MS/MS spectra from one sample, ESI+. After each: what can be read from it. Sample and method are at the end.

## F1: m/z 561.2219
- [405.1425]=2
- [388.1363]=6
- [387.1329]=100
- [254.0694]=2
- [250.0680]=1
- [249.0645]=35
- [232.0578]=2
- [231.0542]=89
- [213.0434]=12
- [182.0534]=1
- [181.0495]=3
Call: Unassigned. tR 139 s.

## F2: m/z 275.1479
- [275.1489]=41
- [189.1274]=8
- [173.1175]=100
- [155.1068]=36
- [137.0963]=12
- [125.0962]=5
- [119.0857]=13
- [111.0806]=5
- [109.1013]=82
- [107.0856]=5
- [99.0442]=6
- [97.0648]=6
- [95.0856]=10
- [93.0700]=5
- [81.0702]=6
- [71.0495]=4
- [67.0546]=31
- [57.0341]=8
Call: Tentative composition C13H23O6+. (p = 0.78). tR 144 s.

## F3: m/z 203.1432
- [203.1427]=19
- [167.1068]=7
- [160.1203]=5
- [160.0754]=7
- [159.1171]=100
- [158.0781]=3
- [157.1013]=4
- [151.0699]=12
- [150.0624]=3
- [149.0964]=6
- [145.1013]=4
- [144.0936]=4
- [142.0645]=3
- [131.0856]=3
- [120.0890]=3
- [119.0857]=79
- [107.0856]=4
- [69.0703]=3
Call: The ion is C14H19O+. (p = 0.99). tR 150 s.

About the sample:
Source: Homo sapiens
Acquired on: Q Exactive
Study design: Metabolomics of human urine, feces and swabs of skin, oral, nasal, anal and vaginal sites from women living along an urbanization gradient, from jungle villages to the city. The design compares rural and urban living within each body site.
Clinical group: healthy
Extract: ethanol-water (9:1)
Method: C18 positive ESI, Q Exactive
Material: feces
Study: Amerindians UrbanizationGradient
